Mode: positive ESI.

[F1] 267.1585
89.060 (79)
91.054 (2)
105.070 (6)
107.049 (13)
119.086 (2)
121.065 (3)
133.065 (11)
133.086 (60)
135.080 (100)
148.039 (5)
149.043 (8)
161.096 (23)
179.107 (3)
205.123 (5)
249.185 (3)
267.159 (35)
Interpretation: The ion is C15H23O4+. tR 3.8 min.
Fragment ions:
  105.070 = C8H9+
  107.049 = C7H7O+
  133.065 = C9H9O+
  135.080 = C9H11O+
  161.096 = C11H13O+
  205.123 = C13H17O2+
  267.159 = precursor

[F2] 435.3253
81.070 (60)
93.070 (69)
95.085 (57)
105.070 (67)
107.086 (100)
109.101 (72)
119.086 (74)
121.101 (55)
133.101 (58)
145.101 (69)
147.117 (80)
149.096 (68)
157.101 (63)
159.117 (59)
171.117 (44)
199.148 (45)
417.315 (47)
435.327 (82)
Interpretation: The ion is C30H43O2+. tR 3.4 min.
Fragment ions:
  81.070 = C6H9+
  93.070 = C7H9+
  95.085 = C7H11+
  105.070 = C8H9+
  107.086 = C8H11+
  109.101 = C8H13+
  119.086 = C9H11+
  121.101 = C9H13+
  133.101 = C10H13+
  145.101 = C11H13+
  147.117 = C11H15+
  149.096 = C10H13O+
  157.101 = C12H13+
  159.117 = C12H15+
  171.117 = C13H15+
  199.148 = C15H19+
  417.315 = C30H41O+
  435.327 = precursor

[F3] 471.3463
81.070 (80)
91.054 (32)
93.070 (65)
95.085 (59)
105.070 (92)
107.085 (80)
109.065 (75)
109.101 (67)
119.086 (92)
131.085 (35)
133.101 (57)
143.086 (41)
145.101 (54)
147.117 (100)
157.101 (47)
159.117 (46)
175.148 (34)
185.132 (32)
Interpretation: The ion is C30H47O4+. tR 3.4 min.
Fragment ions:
  81.070 = C6H9+
  91.054 = C7H7+
  93.070 = C7H9+
  95.085 = C7H11+
  105.070 = C8H9+
  107.085 = C8H11+
  109.065 = C7H9O+
  109.101 = C8H13+
  119.086 = C9H11+
  131.085 = C10H11+
  133.101 = C10H13+
  143.086 = C11H11+
  145.101 = C11H13+
  147.117 = C11H15+
  157.101 = C12H13+
  159.117 = C12H15+
  175.148 = C13H19+
  185.132 = C14H17+

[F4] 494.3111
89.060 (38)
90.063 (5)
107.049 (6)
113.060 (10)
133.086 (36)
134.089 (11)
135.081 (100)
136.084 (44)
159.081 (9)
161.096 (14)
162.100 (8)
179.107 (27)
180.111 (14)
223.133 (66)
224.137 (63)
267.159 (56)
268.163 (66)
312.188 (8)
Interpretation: Ion C27H44NO7+, likely [M+NH4]+ of C27H40O7; structure open. tR 3.9 min.
Fragment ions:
  107.049 = C7H7O+
  113.060 = C6H9O2+
  135.081 = C9H11O+
  159.081 = C11H11O+
  161.096 = C11H13O+
  179.107 = C11H15O2+
  223.133 = C13H19O3+
  267.159 = C15H23O4+

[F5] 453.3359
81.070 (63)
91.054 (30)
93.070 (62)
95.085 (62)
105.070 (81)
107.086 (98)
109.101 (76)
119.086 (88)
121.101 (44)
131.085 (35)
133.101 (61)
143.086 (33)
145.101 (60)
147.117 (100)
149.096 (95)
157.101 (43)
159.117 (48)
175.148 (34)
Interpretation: Level 4: C30H45O3+. tR 3.4 min.
Fragment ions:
  81.070 = C6H9+
  91.054 = C7H7+
  93.070 = C7H9+
  95.085 = C7H11+
  105.070 = C8H9+
  107.086 = C8H11+
  109.101 = C8H13+
  119.086 = C9H11+
  121.101 = C9H13+
  131.085 = C10H11+
  133.101 = C10H13+
  143.086 = C11H11+
  145.101 = C11H13+
  147.117 = C11H15+
  149.096 = C10H13O+
  157.101 = C12H13+
  159.117 = C12H15+
  175.148 = C13H19+

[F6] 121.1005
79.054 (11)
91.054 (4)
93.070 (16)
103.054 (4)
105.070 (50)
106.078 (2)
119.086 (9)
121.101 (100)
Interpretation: The ion is C9H13+. tR 3.5 min.
Fragment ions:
  79.054 = C6H7+
  91.054 = C7H7+
  93.070 = C7H9+
  105.070 = C8H9+
  121.101 = precursor

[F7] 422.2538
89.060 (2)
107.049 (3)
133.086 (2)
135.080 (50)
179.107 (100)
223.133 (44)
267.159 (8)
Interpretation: The ion is C23H36NO6+. Class: Benzene and substituted derivatives. tR 3.8 min.
Fragment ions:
  135.080 = C9H11O+
  179.107 = C11H15O2+
  223.133 = C13H19O3+
  267.159 = C15H23O4+

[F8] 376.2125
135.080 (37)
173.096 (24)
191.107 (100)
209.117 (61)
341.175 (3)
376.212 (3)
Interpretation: Putatively Bisphenol A (2,3-dihydroxypropyl) glycidyl ether (C21H26O5, [M+NH4]+): CC(C)(c1ccc(OCC(O)CO)cc1)c1ccc(OCC2CO2)cc1. tR 3.8 min.
Fragment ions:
  135.080 = C9H11O+
  173.096 = C12H13O+
  191.107 = C12H15O2+ from *C(C)(C)c1ccc(OCC2CO2)cc1
  209.117 = C12H17O3+ from *C(C)(C)c1ccc(OCC(O)CO)cc1
  376.212 = precursor

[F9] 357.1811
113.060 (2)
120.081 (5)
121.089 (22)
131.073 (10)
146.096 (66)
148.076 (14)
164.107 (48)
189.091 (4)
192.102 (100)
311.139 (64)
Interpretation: Ion C20H25N2O4+, likely [M+H]+ of C20H24N2O4; structure open. tR 3.7 min.
Fragment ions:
  120.081 = C8H10N+
  121.089 = C8H11N+•
  131.073 = C9H9N+•
  146.096 = C10H12N+
  148.076 = C9H10NO+
  164.107 = C10H14NO+
  192.102 = C11H14NO2+
  311.139 = C18H19N2O3+
Possible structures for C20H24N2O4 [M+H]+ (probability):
  0.16 O=C(O)C(Cc1ccccc1)NCCNC(Cc1ccccc1)C(=O)O
  0.06 O=C(O)CN(CCN(CC(=O)O)Cc1ccccc1)Cc1ccccc1
  0.78 other

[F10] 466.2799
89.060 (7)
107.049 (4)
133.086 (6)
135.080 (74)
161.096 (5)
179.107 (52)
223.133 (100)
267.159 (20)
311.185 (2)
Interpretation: Ion C25H40NO7+, likely [M+NH4]+ of C25H36O7; structure open. Class: Benzene and substituted derivatives. tR 3.9 min.
Fragment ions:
  107.049 = C7H7O+
  135.080 = C9H11O+
  161.096 = C11H13O+
  179.107 = C11H15O2+
  223.133 = C13H19O3+
  267.159 = C15H23O4+
Possible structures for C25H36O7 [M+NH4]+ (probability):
  0.21 CC(C)(c1ccc(OCCOCCO)cc1)c1ccc(OCCOCCOCCO)cc1 (in silico)
  0.79 other

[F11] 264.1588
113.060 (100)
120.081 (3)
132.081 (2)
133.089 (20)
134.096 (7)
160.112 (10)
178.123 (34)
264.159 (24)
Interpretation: The ion is C15H22NO3+. tR 3.6 min.
Fragment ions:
  113.060 = C6H9O2+
  134.096 = C9H12N+
  160.112 = C11H14N+
  178.123 = C11H16NO+
  264.159 = precursor

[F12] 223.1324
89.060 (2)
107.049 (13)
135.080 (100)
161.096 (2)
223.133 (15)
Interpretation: The ion is C13H19O3+. Possibly formed in the source. tR 3.8 min.
Fragment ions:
  107.049 = C7H7O+
  135.080 = C9H11O+
  223.133 = precursor

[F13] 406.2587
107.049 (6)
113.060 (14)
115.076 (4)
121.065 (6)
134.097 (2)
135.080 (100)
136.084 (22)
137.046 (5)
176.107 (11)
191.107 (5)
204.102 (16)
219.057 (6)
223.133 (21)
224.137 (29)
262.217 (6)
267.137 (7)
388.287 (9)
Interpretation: Ion C23H36NO5+, likely [M+NH4]+ of C23H32O5; structure open. tR 3.8 min.
Fragment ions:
  107.049 = C7H7O+
  113.060 = C6H9O2+
  121.065 = C8H9O+
  135.080 = C9H11O+
  176.107 = C11H14NO+
  191.107 = C12H15O2+
  204.102 = C12H14NO2+
  223.133 = C13H19O3+
  262.217 = C17H28NO+
Possible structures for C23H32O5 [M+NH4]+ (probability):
  0.10 CCC(O)COc1ccc(C(C)(C)c2ccc(OCC(O)COC)cc2)cc1
  0.06 COCC(O)COc1ccc(C(C)(C)c2ccc(OCC(C)CO)cc2)cc1
  0.84 other

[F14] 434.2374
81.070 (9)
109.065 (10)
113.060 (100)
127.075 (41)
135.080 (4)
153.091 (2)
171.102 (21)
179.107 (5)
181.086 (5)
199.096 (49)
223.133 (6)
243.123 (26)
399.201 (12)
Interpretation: Ion C20H36NO9+, likely [M+NH4]+ of C20H32O9; structure open. tR 3.8 min.
Fragment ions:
  81.070 = C6H9+
  109.065 = C7H9O+
  113.060 = C6H9O2+
  127.075 = C7H11O2+
  171.102 = C9H15O3+
  179.107 = C11H15O2+
  181.086 = C10H13O3+
  199.096 = C10H15O4+
  223.133 = C13H19O3+
  243.123 = C12H19O5+
  399.201 = C20H31O8+

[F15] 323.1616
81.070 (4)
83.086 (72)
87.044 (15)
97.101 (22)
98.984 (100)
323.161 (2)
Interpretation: Ion C14H28O6P+, likely [M+H]+ of C14H27O6P; structure open. Class: Organic phosphoric acids and derivatives. tR 3.8 min.
Fragment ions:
  81.070 = C6H9+
  83.086 = C6H11+
  87.044 = C4H7O2+
  97.101 = C7H13+
  98.984 = H4O4P+
  323.161 = precursor
Possible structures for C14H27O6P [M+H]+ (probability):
  0.46 10-Methacryloyloxydecyl dihydrogen phosphate, C=C(C)C(=O)OCCCCCCCCCCOP(=O)(O)O
  0.10 10-phosphonooxydecyl but-2-enoate, CC=CC(=O)OCCCCCCCCCCOP(=O)(O)O
  0.03 2-phosphonooxydecyl 2-methylprop-2-enoate, C=C(C)C(=O)OCC(CCCCCCCC)OP(=O)(O)O
  0.41 other

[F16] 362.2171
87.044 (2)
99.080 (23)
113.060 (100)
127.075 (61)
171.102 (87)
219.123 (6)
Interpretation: The ion is C17H32NO7+. tR 3.8 min.
Fragment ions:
  99.080 = C6H11O+
  113.060 = C6H9O2+
  127.075 = C7H11O2+
  171.102 = C9H15O3+
  219.123 = C10H19O5+

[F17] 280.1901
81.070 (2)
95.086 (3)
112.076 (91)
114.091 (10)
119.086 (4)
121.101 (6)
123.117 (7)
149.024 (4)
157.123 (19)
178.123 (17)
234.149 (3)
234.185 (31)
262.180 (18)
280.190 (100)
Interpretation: The ion is C16H26NO3+. tR 3.5 min.
Fragment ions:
  112.076 = C6H10NO+
  114.091 = C6H12NO+
  119.086 = C9H11+
  121.101 = C9H13+
  123.117 = C9H15+
  157.123 = C9H17O2+
  178.123 = C11H16NO+
  234.185 = C15H24NO+
  262.180 = C16H24NO2+
  280.190 = precursor

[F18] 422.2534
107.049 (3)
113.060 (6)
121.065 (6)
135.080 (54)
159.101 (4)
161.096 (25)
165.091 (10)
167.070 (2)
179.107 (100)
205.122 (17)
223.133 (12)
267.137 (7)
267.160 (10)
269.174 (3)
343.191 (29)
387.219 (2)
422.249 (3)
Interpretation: Ion C23H36NO6+, likely [M+NH4]+ of C23H32O6; structure open. tR 3.5 min.
Fragment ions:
  113.060 = C6H9O2+
  121.065 = C8H9O+
  135.080 = C9H11O+
  161.096 = C11H13O+
  165.091 = C10H13O2+
  179.107 = C11H15O2+
  205.122 = C13H17O2+
  223.133 = C13H19O3+
  267.160 = C15H23O4+
  343.191 = C21H27O4+
  422.249 = precursor
Possible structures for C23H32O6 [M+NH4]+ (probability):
  0.08 CC(C)(c1ccc(OCCO)cc1)c1ccc(OCCOCCOCCO)cc1 (in silico)
  0.04 CC(C)(c1ccc(OCCOCCO)cc1)c1ccc(OCCOCCO)cc1
  0.03 CC(O)OCCOc1ccc(C(C)(C)c2ccc(OCCOC(C)O)cc2)cc1
  0.85 other

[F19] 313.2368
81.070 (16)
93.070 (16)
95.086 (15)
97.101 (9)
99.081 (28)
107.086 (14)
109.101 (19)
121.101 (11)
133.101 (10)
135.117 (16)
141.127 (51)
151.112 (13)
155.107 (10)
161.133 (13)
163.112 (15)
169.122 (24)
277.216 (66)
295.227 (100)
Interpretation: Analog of FA 18:2;O; mass difference +15.9949, +O. 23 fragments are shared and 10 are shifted. Formula C18H32O4, [M+H]+. Most simply an extra oxygen (hydroxylated or oxidized form), position undetermined. The formula is firmer than the structure. tR 3.9 min.
Fragment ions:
  81.070 = C6H9+
  93.070 = C7H9+
  95.086 = C7H11+
  97.101 = C7H13+
  99.081 = C6H11O+
  107.086 = C8H11+
  109.101 = C8H13+
  121.101 = C9H13+
  133.101 = C10H13+
  135.117 = C10H15+
  151.112 = C10H15O+
  155.107 = C9H15O2+
  161.133 = C12H17+
  163.112 = C11H15O+
  169.122 = C10H17O2+
  277.216 = C18H29O2+
  295.227 = C18H31O3+

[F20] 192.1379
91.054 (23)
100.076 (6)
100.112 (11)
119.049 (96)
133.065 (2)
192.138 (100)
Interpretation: DEET, CCN(CC)C(=O)c1cccc(C)c1; C12H17NO, [M+H]+. No standard was run. tR 3.6 min.
Fragment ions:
  91.054 = C7H7+ from *c1cccc(C)c1
  100.076 = C5H10NO+ from *C(=O)N(CC)CC
  100.112 = C6H14N+
  119.049 = C8H7O+ from *C(=O)c1cccc(C)c1
  192.138 = precursor
Possible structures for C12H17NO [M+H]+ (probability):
  0.92 DEET, CCN(CC)C(=O)c1cccc(C)c1
  0.08 other

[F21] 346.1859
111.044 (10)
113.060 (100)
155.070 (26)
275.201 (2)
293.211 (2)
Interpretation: Ion C16H28NO7+, likely [M+NH4]+ of C16H24O7; structure open. tR 3.5 min.
Fragment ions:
  111.044 = C6H7O2+
  113.060 = C6H9O2+
  155.070 = C8H11O3+

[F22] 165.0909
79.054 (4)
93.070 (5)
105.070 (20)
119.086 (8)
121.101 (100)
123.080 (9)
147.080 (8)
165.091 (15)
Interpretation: The ion is C10H13O2+. tR 3.4 min.
Fragment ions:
  93.070 = C7H9+
  105.070 = C8H9+
  119.086 = C9H11+
  121.101 = C9H13+
  123.080 = C8H11O+
  147.080 = C10H11O+
  165.091 = precursor

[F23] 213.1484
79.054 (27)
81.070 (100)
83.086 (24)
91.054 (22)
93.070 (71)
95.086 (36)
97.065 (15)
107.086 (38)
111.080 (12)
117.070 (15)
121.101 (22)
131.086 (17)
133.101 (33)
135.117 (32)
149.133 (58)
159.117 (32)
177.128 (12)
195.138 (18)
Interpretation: The ion is C12H21O3+. tR 3.5 min.
Fragment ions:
  79.054 = C6H7+
  81.070 = C6H9+
  83.086 = C6H11+
  91.054 = C7H7+
  93.070 = C7H9+
  95.086 = C7H11+
  97.065 = C6H9O+
  107.086 = C8H11+
  111.080 = C7H11O+
  117.070 = C9H9+
  121.101 = C9H13+
  131.086 = C10H11+
  133.101 = C10H13+
  135.117 = C10H15+
  149.133 = C11H17+
  159.117 = C12H15+
  177.128 = C12H17O+
  195.138 = C12H19O2+

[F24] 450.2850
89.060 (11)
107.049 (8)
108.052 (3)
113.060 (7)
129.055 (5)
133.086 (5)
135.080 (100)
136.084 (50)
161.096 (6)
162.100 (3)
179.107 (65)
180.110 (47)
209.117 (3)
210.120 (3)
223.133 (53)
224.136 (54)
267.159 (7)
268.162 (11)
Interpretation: Ion C25H40NO6+, likely [M+NH4]+ of C25H36O6; structure open. tR 3.8 min.
Fragment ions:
  107.049 = C7H7O+
  113.060 = C6H9O2+
  129.055 = C6H9O3+
  135.080 = C9H11O+
  161.096 = C11H13O+
  179.107 = C11H15O2+
  223.133 = C13H19O3+
  267.159 = C15H23O4+

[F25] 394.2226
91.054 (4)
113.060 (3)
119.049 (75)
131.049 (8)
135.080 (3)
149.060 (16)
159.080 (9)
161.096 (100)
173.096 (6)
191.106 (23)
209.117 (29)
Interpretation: The ion is C21H32NO6+. tR 3.4 min.
Fragment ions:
  91.054 = C7H7+
  119.049 = C8H7O+
  131.049 = C9H7O+
  149.060 = C9H9O2+
  159.080 = C11H11O+
  161.096 = C11H13O+
  173.096 = C12H13O+
  191.106 = C12H15O2+
  209.117 = C12H17O3+

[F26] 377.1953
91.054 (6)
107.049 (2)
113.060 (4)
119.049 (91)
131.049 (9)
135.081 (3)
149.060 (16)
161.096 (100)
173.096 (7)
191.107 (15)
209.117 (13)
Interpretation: The ion is C21H29O6+. tR 3.4 min.
Fragment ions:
  91.054 = C7H7+
  113.060 = C6H9O2+
  119.049 = C8H7O+
  131.049 = C9H7O+
  149.060 = C9H9O2+
  161.096 = C11H13O+
  173.096 = C12H13O+
  191.107 = C12H15O2+
  209.117 = C12H17O3+

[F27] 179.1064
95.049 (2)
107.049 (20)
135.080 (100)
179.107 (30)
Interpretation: The ion is C11H15O2+. tR 3.7 min.
Fragment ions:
  107.049 = C7H7O+
  135.080 = C9H11O+
  179.107 = precursor
Possible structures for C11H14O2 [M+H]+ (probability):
  0.21 3-(4-hydroxyphenyl)-3-methylbutanal, CC(C)(CC=O)c1ccc(O)cc1
  0.03 2,4,4-trimethyl-1,3-benzodioxine, CC1Oc2ccccc2C(C)(C)O1
  0.76 other

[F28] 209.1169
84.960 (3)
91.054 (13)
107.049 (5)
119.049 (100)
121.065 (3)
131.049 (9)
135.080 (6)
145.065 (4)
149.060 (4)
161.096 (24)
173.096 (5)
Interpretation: The ion is C12H17O3+. tR 3.4 min.
Fragment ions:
  91.054 = C7H7+
  107.049 = C7H7O+
  119.049 = C8H7O+
  131.049 = C9H7O+
  135.080 = C9H11O+
  145.065 = C10H9O+
  149.060 = C9H9O2+
  161.096 = C11H13O+
  173.096 = C12H13O+

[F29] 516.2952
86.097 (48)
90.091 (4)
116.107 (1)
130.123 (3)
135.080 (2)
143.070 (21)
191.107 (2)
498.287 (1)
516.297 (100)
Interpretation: Formula only (level 4): C29H41NO7, [M+H]+. tR 3.9 min.
Fragment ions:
  86.097 = C5H12N+
  90.091 = C4H12NO+
  130.123 = C7H16NO+
  143.070 = C7H11O3+
  516.297 = precursor

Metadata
Species: Homo sapiens
Mass spectrometer: Q Exactive
Clinical group: no disease reported
Material: tooth powder
Method: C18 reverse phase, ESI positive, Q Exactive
Extract: methanol-water (1:1)
Title: phase2 1000 teeth
Keywords: Teeth, Stains
